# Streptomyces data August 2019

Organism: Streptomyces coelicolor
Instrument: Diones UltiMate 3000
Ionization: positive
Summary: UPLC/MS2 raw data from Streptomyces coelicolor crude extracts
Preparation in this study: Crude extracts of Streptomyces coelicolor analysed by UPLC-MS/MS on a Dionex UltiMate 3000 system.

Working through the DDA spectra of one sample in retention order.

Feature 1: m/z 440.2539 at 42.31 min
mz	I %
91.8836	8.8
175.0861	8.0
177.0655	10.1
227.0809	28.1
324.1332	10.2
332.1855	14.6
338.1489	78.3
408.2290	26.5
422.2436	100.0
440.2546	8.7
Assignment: The ion is C25H34N3O4+. Confidence 0.99.
Assigned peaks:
440.2546 C25H34N3O4+ precursor
422.2436 C25H32N3O3+ (H2O lost)
408.2290 C24H30N3O3+ (CH4O lost)
338.1489 C19H20N3O3+
332.1855 C19H26NO4+
324.1332 C18H18N3O3+
227.0809 C13H11N2O2+
177.0655 C9H9N2O2+
175.0861 C10H11N2O+

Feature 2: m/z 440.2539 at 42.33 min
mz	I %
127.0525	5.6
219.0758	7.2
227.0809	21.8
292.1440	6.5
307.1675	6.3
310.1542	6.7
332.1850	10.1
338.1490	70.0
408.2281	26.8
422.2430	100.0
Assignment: The ion is C25H34N3O4+. Confidence 0.99.
Assigned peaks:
422.2430 C25H32N3O3+ (H2O lost)
408.2281 C24H30N3O3+ (CH4O lost)
338.1490 C19H20N3O3+
332.1850 C19H26NO4+
310.1542 C18H20N3O2+
307.1675 C21H23O2+
292.1440 C18H18N3O+
227.0809 C13H11N2O2+
219.0758 C11H11N2O3+

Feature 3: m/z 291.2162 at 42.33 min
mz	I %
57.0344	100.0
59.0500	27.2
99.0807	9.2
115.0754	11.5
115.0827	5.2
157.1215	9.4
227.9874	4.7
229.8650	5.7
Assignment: Likely formula C15H30O5 ([M+H]+, ion C15H31O5+). Class: Organooxygen compounds. Confidence 0.91.
Assigned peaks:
157.1215 C9H17O2+
115.0754 C6H11O2+
99.0807 C6H11O+
59.0500 C3H7O+
57.0344 C3H5O+
Ranked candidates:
C=CCOCC(C)OCC(C)OCC(C)OCC(C)O as [M+H]+ (0.34)
2-[2-[2-(2-prop-2-enoxypropoxy)propoxy]propoxy]propan-1-ol, C=CCOC(C)COC(C)COC(C)COC(C)CO as [M+H]+ (0.12)
PPG (5), CC(O)COC(C)COC(C)COC(C)COC(C)CO as [M+H-H2O]+ (0.07)
not listed (0.47)

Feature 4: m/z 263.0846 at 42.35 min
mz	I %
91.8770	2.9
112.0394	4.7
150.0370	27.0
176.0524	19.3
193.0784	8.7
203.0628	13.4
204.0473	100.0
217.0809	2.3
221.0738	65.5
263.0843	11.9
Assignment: Tentative composition C13H15N2O2S+. Confidence 0.78.
Assigned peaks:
263.0843 C13H15N2O2S+ precursor
221.0738 C11H13N2OS+ (C2H2O lost)
204.0473 C11H10NOS+ (C2H5NO lost)
203.0628 C11H11N2S+ (C2H4O2 lost)
193.0784 C10H13N2S+ (C3H2O2 lost)
176.0524 C10H10NS+ (C3H5NO2 lost)
150.0370 C8H8NS+
112.0394 C5H6NO2+

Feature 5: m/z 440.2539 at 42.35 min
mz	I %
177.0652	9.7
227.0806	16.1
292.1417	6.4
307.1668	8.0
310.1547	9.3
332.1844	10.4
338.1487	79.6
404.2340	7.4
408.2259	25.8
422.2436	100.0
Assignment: The ion is C25H34N3O4+. Confidence 0.99.
Assigned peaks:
422.2436 C25H32N3O3+ (H2O lost)
408.2259 C24H30N3O3+ (CH4O lost)
404.2340 C25H30N3O2+ (2 H2O lost)
338.1487 C19H20N3O3+
332.1844 C19H26NO4+
310.1547 C18H20N3O2+
227.0806 C13H11N2O2+
177.0652 C9H9N2O2+

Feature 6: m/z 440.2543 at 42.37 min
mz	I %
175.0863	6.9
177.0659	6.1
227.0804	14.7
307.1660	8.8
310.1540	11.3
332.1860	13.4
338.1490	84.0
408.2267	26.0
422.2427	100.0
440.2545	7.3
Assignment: The ion is C25H34N3O4+. Confidence 0.99.
Assigned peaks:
440.2545 C25H34N3O4+ precursor
422.2427 C25H32N3O3+ (H2O lost)
408.2267 C24H30N3O3+ (CH4O lost)
338.1490 C19H20N3O3+
332.1860 C19H26NO4+
310.1540 C18H20N3O2+
227.0804 C13H11N2O2+
177.0659 C9H9N2O2+
175.0863 C10H11N2O+

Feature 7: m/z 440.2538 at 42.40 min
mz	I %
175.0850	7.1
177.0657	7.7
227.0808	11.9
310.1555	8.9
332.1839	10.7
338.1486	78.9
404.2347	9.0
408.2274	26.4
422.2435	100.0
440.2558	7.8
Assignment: The ion is C25H34N3O4+. Confidence 0.99.
Assigned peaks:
440.2558 C25H34N3O4+ precursor
422.2435 C25H32N3O3+ (H2O lost)
408.2274 C24H30N3O3+ (CH4O lost)
404.2347 C25H30N3O2+ (2 H2O lost)
338.1486 C19H20N3O3+
332.1839 C19H26NO4+
310.1555 C18H20N3O2+
227.0808 C13H11N2O2+
177.0657 C9H9N2O2+
175.0850 C10H11N2O+

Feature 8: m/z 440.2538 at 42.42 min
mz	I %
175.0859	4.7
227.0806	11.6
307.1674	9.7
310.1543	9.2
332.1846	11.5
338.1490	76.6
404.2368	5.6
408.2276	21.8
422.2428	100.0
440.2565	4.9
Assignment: The ion is C25H34N3O4+. Confidence 0.99.
Assigned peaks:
440.2565 C25H34N3O4+ precursor
422.2428 C25H32N3O3+ (H2O lost)
408.2276 C24H30N3O3+ (CH4O lost)
338.1490 C19H20N3O3+
332.1846 C19H26NO4+
310.1543 C18H20N3O2+
227.0806 C13H11N2O2+
175.0859 C10H11N2O+

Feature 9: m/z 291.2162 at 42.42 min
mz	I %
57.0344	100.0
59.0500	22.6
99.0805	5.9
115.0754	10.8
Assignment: Likely formula C15H30O5 ([M+H]+, ion C15H31O5+). Class: Organooxygen compounds. Confidence 0.91.
Assigned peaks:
115.0754 C6H11O2+
99.0805 C6H11O+
59.0500 C3H7O+
57.0344 C3H5O+
Ranked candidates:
C=CCOCC(C)OCC(C)OCC(C)OCC(C)O as [M+H]+ (0.34)
2-[2-[2-(2-prop-2-enoxypropoxy)propoxy]propoxy]propan-1-ol, C=CCOC(C)COC(C)COC(C)COC(C)CO as [M+H]+ (0.12)
PPG (5), CC(O)COC(C)COC(C)COC(C)COC(C)CO as [M+H-H2O]+ (0.07)
not listed (0.47)

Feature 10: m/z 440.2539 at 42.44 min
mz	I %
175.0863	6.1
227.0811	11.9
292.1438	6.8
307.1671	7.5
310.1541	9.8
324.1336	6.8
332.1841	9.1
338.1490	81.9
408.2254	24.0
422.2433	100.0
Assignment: The ion is C25H34N3O4+. Confidence 0.99.
Assigned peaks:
422.2433 C25H32N3O3+ (H2O lost)
408.2254 C24H30N3O3+ (CH4O lost)
338.1490 C19H20N3O3+
332.1841 C19H26NO4+
324.1336 C18H18N3O3+
310.1541 C18H20N3O2+
292.1438 C18H18N3O+
227.0811 C13H11N2O2+
175.0863 C10H11N2O+

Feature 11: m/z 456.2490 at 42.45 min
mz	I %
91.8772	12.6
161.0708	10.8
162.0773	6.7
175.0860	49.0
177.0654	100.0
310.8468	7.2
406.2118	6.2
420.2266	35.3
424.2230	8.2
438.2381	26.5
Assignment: The ion is C25H34N3O5+. Confidence 0.99.
Assigned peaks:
438.2381 C25H32N3O4+ (H2O lost)
424.2230 C24H30N3O4+ (CH4O lost)
420.2266 C25H30N3O3+ (2 H2O lost)
406.2118 C24H28N3O3+ (CH6O2 lost)
177.0654 C9H9N2O2+
175.0860 C10H11N2O+
162.0773 C6H12NO4+
161.0708 C9H9N2O+

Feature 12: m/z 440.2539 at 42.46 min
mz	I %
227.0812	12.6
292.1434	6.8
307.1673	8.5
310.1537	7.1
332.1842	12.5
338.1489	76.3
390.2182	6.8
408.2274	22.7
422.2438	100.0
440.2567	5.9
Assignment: The ion is C25H34N3O4+. Confidence 0.99.
Assigned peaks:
440.2567 C25H34N3O4+ precursor
422.2438 C25H32N3O3+ (H2O lost)
408.2274 C24H30N3O3+ (CH4O lost)
390.2182 C24H28N3O2+ (CH6O2 lost)
338.1489 C19H20N3O3+
332.1842 C19H26NO4+
310.1537 C18H20N3O2+
292.1434 C18H18N3O+
227.0812 C13H11N2O2+

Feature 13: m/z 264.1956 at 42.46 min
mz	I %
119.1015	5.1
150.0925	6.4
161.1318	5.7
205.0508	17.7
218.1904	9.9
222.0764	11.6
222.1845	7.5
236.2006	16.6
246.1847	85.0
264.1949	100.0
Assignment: Likely formula C16H25NO2 ([M+H]+, ion C16H26NO2+). Confidence 0.87.
Assigned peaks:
264.1949 C16H26NO2+ precursor
246.1847 C16H24NO+ (H2O lost)
236.2006 C15H26NO+ (CO lost)
222.1845 C14H24NO+ (C2H2O lost)
218.1904 C15H24N+ (CH2O2 lost)
161.1318 C12H17+
150.0925 C9H12NO+

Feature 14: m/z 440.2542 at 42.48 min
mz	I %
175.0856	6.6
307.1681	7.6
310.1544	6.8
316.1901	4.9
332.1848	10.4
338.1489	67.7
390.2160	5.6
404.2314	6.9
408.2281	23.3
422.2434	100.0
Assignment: The ion is C25H34N3O4+. Confidence 0.99.
Assigned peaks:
422.2434 C25H32N3O3+ (H2O lost)
408.2281 C24H30N3O3+ (CH4O lost)
404.2314 C25H30N3O2+ (2 H2O lost)
390.2160 C24H28N3O2+ (CH6O2 lost)
338.1489 C19H20N3O3+
332.1848 C19H26NO4+
316.1901 C19H26NO3+
310.1544 C18H20N3O2+
307.1681 C21H23O2+
175.0856 C10H11N2O+

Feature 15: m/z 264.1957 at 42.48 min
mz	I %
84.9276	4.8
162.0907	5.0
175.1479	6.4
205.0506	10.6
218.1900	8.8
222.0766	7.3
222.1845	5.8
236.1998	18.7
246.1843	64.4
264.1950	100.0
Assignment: Likely formula C16H25NO2 ([M+H]+, ion C16H26NO2+). Confidence 0.86.
Assigned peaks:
264.1950 C16H26NO2+ precursor
246.1843 C16H24NO+ (H2O lost)
236.1998 C15H26NO+ (CO lost)
222.1845 C14H24NO+ (C2H2O lost)
218.1900 C15H24N+ (CH2O2 lost)
175.1479 C13H19+ (C3H7NO2 lost)
162.0907 C10H12NO+

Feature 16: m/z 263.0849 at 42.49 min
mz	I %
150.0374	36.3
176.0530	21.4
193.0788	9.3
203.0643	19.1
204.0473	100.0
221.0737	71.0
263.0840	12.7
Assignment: Tentative composition C13H15N2O2S+. Confidence 0.78.
Assigned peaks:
263.0840 C13H15N2O2S+ precursor
221.0737 C11H13N2OS+ (C2H2O lost)
204.0473 C11H10NOS+ (C2H5NO lost)
203.0643 C11H11N2S+ (C2H4O2 lost)
193.0788 C10H13N2S+ (C3H2O2 lost)
176.0530 C10H10NS+ (C3H5NO2 lost)
150.0374 C8H8NS+

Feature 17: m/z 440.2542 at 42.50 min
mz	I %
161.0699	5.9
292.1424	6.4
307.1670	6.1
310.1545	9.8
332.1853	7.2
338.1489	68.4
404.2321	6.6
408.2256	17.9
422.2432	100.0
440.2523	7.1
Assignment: The ion is C25H34N3O4+. Confidence 0.99.
Assigned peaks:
440.2523 C25H34N3O4+ precursor
422.2432 C25H32N3O3+ (H2O lost)
408.2256 C24H30N3O3+ (CH4O lost)
404.2321 C25H30N3O2+ (2 H2O lost)
338.1489 C19H20N3O3+
332.1853 C19H26NO4+
310.1545 C18H20N3O2+
292.1424 C18H18N3O+
161.0699 C9H9N2O+

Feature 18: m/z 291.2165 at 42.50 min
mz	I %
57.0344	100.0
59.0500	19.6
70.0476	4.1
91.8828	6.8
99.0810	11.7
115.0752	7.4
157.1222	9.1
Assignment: Likely formula C15H30O5 ([M+H]+, ion C15H31O5+). Class: Organooxygen compounds. Confidence 0.91.
Assigned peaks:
157.1222 C9H17O2+
115.0752 C6H11O2+
99.0810 C6H11O+
59.0500 C3H7O+
57.0344 C3H5O+
Ranked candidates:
C=CCOCC(C)OCC(C)OCC(C)OCC(C)O as [M+H]+ (0.34)
2-[2-[2-(2-prop-2-enoxypropoxy)propoxy]propoxy]propan-1-ol, C=CCOC(C)COC(C)COC(C)COC(C)CO as [M+H]+ (0.12)
PPG (5), CC(O)COC(C)COC(C)COC(C)COC(C)CO as [M+H-H2O]+ (0.07)
not listed (0.47)

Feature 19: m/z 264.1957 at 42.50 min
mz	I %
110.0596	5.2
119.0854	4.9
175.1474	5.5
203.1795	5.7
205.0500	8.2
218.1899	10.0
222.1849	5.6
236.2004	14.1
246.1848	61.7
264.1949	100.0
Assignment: Likely formula C16H25NO2 ([M+H]+, ion C16H26NO2+). Confidence 0.88.
Assigned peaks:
264.1949 C16H26NO2+ precursor
246.1848 C16H24NO+ (H2O lost)
236.2004 C15H26NO+ (CO lost)
222.1849 C14H24NO+ (C2H2O lost)
218.1899 C15H24N+ (CH2O2 lost)
203.1795 C15H23+ (CH3NO2 lost)
175.1474 C13H19+ (C3H7NO2 lost)
119.0854 C9H11+
110.0596 C6H8NO+

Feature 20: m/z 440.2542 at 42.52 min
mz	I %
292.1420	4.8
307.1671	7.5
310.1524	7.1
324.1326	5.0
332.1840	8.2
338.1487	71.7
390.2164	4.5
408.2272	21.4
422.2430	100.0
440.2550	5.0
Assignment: The ion is C25H34N3O4+. Confidence 0.99.
Assigned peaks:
440.2550 C25H34N3O4+ precursor
422.2430 C25H32N3O3+ (H2O lost)
408.2272 C24H30N3O3+ (CH4O lost)
390.2164 C24H28N3O2+ (CH6O2 lost)
338.1487 C19H20N3O3+
332.1840 C19H26NO4+
324.1326 C18H18N3O3+
310.1524 C18H20N3O2+
292.1420 C18H18N3O+

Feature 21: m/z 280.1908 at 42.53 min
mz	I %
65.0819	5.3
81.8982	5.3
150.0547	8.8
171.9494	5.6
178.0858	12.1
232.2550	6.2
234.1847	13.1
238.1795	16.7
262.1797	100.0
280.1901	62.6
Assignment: Likely formula C16H25NO3 ([M+H]+, ion C16H26NO3+). Confidence 0.92.
Assigned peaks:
280.1901 C16H26NO3+ precursor
262.1797 C16H24NO2+ (H2O lost)
238.1795 C14H24NO2+ (C2H2O lost)
234.1847 C15H24NO+ (CH2O2 lost)
178.0858 C10H12NO2+
150.0547 C8H8NO2+
Ranked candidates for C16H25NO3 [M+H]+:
Penicillenol B1, CC=C1C(O)=C(C(=O)C(C)CCCCCC)C(=O)N1C (0.29)
not listed (0.71)

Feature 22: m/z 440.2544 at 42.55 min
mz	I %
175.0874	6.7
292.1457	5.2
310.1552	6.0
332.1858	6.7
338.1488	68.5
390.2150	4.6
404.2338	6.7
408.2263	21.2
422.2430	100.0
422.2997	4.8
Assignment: The ion is C25H34N3O4+. Confidence 0.99.
Assigned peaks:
422.2430 C25H32N3O3+ (H2O lost)
408.2263 C24H30N3O3+ (CH4O lost)
404.2338 C25H30N3O2+ (2 H2O lost)
390.2150 C24H28N3O2+ (CH6O2 lost)
338.1488 C19H20N3O3+
332.1858 C19H26NO4+
310.1552 C18H20N3O2+
175.0874 C10H11N2O+

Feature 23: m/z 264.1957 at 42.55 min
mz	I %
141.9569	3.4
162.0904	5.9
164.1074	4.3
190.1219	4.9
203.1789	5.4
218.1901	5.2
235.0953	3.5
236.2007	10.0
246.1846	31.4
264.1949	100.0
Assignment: Likely formula C16H25NO2 ([M+H]+, ion C16H26NO2+). Confidence 0.86.
Assigned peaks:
264.1949 C16H26NO2+ precursor
246.1846 C16H24NO+ (H2O lost)
236.2007 C15H26NO+ (CO lost)
218.1901 C15H24N+ (CH2O2 lost)
203.1789 C15H23+ (CH3NO2 lost)
190.1219 C12H16NO+ (C4H10O lost)
164.1074 C10H14NO+
162.0904 C10H12NO+

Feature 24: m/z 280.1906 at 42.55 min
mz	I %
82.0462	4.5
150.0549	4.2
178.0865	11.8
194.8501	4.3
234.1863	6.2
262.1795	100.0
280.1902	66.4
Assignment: The ion is C16H26NO3+. Confidence 0.95.
Assigned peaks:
280.1902 C16H26NO3+ precursor
262.1795 C16H24NO2+ (H2O lost)
234.1863 C15H24NO+ (CH2O2 lost)
178.0865 C10H12NO2+
150.0549 C8H8NO2+
Ranked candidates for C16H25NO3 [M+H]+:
CC1CC(O)C2(CCCN3CCCC32)C2CC(=O)OC12 (0.08)
CC1CC2CC34C(O)CCCN3CCCC2(O)C(=O)C14 (0.04)
sauroine, CC1CC(O)C2(O)CC(=O)C3CCCN4CCCC2C134 (0.04)
not listed (0.84)

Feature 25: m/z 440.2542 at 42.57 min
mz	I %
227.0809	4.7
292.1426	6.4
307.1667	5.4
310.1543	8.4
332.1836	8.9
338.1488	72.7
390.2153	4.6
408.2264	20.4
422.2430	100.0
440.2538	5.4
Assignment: The ion is C25H34N3O4+. Confidence 0.99.
Assigned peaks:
440.2538 C25H34N3O4+ precursor
422.2430 C25H32N3O3+ (H2O lost)
408.2264 C24H30N3O3+ (CH4O lost)
390.2153 C24H28N3O2+ (CH6O2 lost)
338.1488 C19H20N3O3+
332.1836 C19H26NO4+
310.1543 C18H20N3O2+
292.1426 C18H18N3O+
227.0809 C13H11N2O2+

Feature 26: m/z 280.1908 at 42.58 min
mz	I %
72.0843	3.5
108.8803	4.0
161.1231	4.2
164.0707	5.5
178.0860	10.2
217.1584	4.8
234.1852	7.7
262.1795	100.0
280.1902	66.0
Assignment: Likely formula C16H25NO3 ([M+H]+, ion C16H26NO3+). Confidence 0.91.
Assigned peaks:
280.1902 C16H26NO3+ precursor
262.1795 C16H24NO2+ (H2O lost)
234.1852 C15H24NO+ (CH2O2 lost)
217.1584 C15H21O+ (CH5NO2 lost)
178.0860 C10H12NO2+
164.0707 C9H10NO2+
Ranked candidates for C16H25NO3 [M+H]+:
Pyreudione E, CCCCCCCC(O)=C1C(=O)C2CCCCN2C1=O (0.28)
CCCCCCCNC(Cc1ccc(O)cc1)C(=O)O (0.08)
CCCCCCCCc1nc(C)c(O)c(C=O)c1CO (0.04)
not listed (0.60)

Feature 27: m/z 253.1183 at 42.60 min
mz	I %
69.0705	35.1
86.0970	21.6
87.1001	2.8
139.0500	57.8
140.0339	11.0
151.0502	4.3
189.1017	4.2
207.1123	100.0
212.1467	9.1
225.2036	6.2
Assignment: Likely formula C12H16N2O4 ([M+H]+, ion C12H17N2O4+). Class: Carboxylic acids and derivatives. Confidence 0.95.
Assigned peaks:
207.1123 C11H15N2O2+ (CH2O2 lost)
189.1017 C11H13N2O+ (CH2O2 + H2O lost)
151.0502 C7H7N2O2+
140.0339 C6H6NO3+
139.0500 C6H7N2O2+
86.0970 C5H12N+
69.0705 C5H9+
Ranked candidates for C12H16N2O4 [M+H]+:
CCC(C)C(NC(=O)c1ncccc1O)C(=O)O (0.16)
not listed (0.84)

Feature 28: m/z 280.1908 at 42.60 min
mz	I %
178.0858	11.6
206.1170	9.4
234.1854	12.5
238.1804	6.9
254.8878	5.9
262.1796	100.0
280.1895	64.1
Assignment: Likely formula C16H25NO3 ([M+H]+, ion C16H26NO3+). Confidence 0.93.
Assigned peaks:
280.1895 C16H26NO3+ precursor
262.1796 C16H24NO2+ (H2O lost)
238.1804 C14H24NO2+ (C2H2O lost)
234.1854 C15H24NO+ (CH2O2 lost)
206.1170 C12H16NO2+ (C4H10O lost)
178.0858 C10H12NO2+

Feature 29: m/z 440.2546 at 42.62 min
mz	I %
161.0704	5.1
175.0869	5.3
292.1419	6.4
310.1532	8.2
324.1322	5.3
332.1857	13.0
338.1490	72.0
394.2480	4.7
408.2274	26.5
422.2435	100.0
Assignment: The ion is C25H34N3O4+. Confidence 0.99.
Assigned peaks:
422.2435 C25H32N3O3+ (H2O lost)
408.2274 C24H30N3O3+ (CH4O lost)
394.2480 C24H32N3O2+ (CH2O2 lost)
338.1490 C19H20N3O3+
332.1857 C19H26NO4+
324.1322 C18H18N3O3+
310.1532 C18H20N3O2+
175.0869 C10H11N2O+
161.0704 C9H9N2O+

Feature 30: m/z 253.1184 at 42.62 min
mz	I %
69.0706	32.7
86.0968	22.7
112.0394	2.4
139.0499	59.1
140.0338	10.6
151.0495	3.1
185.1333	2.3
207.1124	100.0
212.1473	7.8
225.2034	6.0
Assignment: Likely formula C12H16N2O4 ([M+H]+, ion C12H17N2O4+). Class: Carboxylic acids and derivatives. Confidence 0.99.
Assigned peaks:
207.1124 C11H15N2O2+ (CH2O2 lost)
140.0338 C6H6NO3+
139.0499 C6H7N2O2+
86.0968 C5H12N+
69.0706 C5H9+
Ranked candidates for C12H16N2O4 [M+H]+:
CCC(C)C(NC(=O)c1ncccc1O)C(=O)O (0.44)
CCC(C)C(NC(=O)c1ccc[nH]c1=O)C(=O)O (0.04)
not listed (0.52)

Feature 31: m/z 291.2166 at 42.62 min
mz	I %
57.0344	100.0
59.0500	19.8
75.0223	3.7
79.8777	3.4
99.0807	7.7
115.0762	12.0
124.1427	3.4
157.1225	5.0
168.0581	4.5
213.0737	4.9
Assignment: Likely formula C15H30O5 ([M+H]+, ion C15H31O5+). Confidence 0.90.
Assigned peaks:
157.1225 C9H17O2+
115.0762 C6H11O2+
99.0807 C6H11O+
59.0500 C3H7O+
57.0344 C3H5O+
Ranked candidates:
C=CCOCC(C)OCC(C)OCC(C)OCC(C)O as [M+H]+ (0.34)
2-[2-[2-(2-prop-2-enoxypropoxy)propoxy]propoxy]propan-1-ol, C=CCOC(C)COC(C)COC(C)COC(C)CO as [M+H]+ (0.12)
PPG (5), CC(O)COC(C)COC(C)COC(C)COC(C)CO as [M+H-H2O]+ (0.07)
not listed (0.47)

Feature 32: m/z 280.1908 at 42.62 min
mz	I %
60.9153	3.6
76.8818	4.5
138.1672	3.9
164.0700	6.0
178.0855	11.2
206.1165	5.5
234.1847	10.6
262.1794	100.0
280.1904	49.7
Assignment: Likely formula C16H25NO3 ([M+H]+, ion C16H26NO3+). Confidence 0.92.
Assigned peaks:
280.1904 C16H26NO3+ precursor
262.1794 C16H24NO2+ (H2O lost)
234.1847 C15H24NO+ (CH2O2 lost)
206.1165 C12H16NO2+ (C4H10O lost)
178.0855 C10H12NO2+
164.0700 C9H10NO2+

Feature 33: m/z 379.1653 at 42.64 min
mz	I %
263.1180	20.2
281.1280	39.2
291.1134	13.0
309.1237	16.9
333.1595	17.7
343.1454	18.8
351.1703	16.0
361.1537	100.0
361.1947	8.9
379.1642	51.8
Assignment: Likely formula C22H22N2O4 ([M+H]+, ion C22H23N2O4+). Confidence 0.78.
Assigned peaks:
379.1642 C22H23N2O4+ precursor
361.1537 C22H21N2O3+ (H2O lost)
351.1703 C21H23N2O3+ (CO lost)
343.1454 C22H19N2O2+ (2 H2O lost)
333.1595 C21H21N2O2+ (CH2O2 lost)
309.1237 C18H17N2O3+ (C4H6O lost)
291.1134 C18H15N2O2+ (C4H8O2 lost)
281.1280 C17H17N2O2+ (C5H6O2 lost)
263.1180 C17H15N2O+

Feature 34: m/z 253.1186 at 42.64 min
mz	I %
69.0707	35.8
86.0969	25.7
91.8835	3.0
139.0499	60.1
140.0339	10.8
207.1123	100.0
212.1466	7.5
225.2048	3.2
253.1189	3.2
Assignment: Likely formula C12H16N2O4 ([M+H]+, ion C12H17N2O4+). Class: Carboxylic acids and derivatives. Confidence 0.99.
Assigned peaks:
253.1189 C12H17N2O4+ precursor
207.1123 C11H15N2O2+ (CH2O2 lost)
140.0339 C6H6NO3+
139.0499 C6H7N2O2+
86.0969 C5H12N+
69.0707 C5H9+
Ranked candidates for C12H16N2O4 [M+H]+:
CCC(C)C(NC(=O)c1ncccc1O)C(=O)O (0.44)
CCC(C)C(NC(=O)c1ccc[nH]c1=O)C(=O)O (0.04)
not listed (0.52)

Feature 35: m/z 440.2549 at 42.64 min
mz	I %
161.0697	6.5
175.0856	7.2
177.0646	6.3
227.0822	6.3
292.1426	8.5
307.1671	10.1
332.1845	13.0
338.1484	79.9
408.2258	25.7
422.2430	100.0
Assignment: The ion is C25H34N3O4+. Confidence 0.99.
Assigned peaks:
422.2430 C25H32N3O3+ (H2O lost)
408.2258 C24H30N3O3+ (CH4O lost)
338.1484 C19H20N3O3+
332.1845 C19H26NO4+
292.1426 C18H18N3O+
227.0822 C13H11N2O2+
177.0646 C9H9N2O2+
175.0856 C10H11N2O+
161.0697 C9H9N2O+

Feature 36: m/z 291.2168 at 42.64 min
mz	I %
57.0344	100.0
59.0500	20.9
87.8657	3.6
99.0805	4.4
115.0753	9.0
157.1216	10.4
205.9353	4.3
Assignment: Likely formula C15H30O5 ([M+H]+, ion C15H31O5+). Class: Organooxygen compounds. Confidence 0.91.
Assigned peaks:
157.1216 C9H17O2+
115.0753 C6H11O2+
99.0805 C6H11O+
59.0500 C3H7O+
57.0344 C3H5O+
Ranked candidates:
C=CCOCC(C)OCC(C)OCC(C)OCC(C)O as [M+H]+ (0.34)
2-[2-[2-(2-prop-2-enoxypropoxy)propoxy]propoxy]propan-1-ol, C=CCOC(C)COC(C)COC(C)COC(C)CO as [M+H]+ (0.12)
PPG (5), CC(O)COC(C)COC(C)COC(C)COC(C)CO as [M+H-H2O]+ (0.07)
not listed (0.47)

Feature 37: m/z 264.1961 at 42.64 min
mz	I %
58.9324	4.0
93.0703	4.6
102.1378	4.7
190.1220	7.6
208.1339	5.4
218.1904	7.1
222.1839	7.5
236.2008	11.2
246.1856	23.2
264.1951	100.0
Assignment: Likely formula C16H25NO2 ([M+H]+, ion C16H26NO2+). Confidence 0.92.
Assigned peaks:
264.1951 C16H26NO2+ precursor
246.1856 C16H24NO+ (H2O lost)
236.2008 C15H26NO+ (CO lost)
222.1839 C14H24NO+ (C2H2O lost)
218.1904 C15H24N+ (CH2O2 lost)
208.1339 C12H18NO2+ (C4H8 lost)
190.1220 C12H16NO+ (C4H10O lost)
93.0703 C7H9+
Ranked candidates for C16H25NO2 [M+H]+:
Lycodoline, CC1CC2CC(=O)C3CCCN4CCCC2(O)C34C1 (0.06)
CCC(C)C1CC(=O)C(C2=NCCC(C)C2)C(=O)C1 (0.05)
Fawcettimine, CC1CC2CC(=O)C3CCCN4CCCC23C4(O)C1 (0.05)
CCCCN(CCCC)C1=CC=C(C=O)C(O)=CC1 (0.04)
not listed (0.80)

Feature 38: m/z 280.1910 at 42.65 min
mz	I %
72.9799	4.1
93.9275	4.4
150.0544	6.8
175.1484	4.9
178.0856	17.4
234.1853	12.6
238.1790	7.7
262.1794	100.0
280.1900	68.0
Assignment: Likely formula C16H25NO3 ([M+H]+, ion C16H26NO3+). Confidence 0.92.
Assigned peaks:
280.1900 C16H26NO3+ precursor
262.1794 C16H24NO2+ (H2O lost)
238.1790 C14H24NO2+ (C2H2O lost)
234.1853 C15H24NO+ (CH2O2 lost)
178.0856 C10H12NO2+
175.1484 C13H19+
150.0544 C8H8NO2+
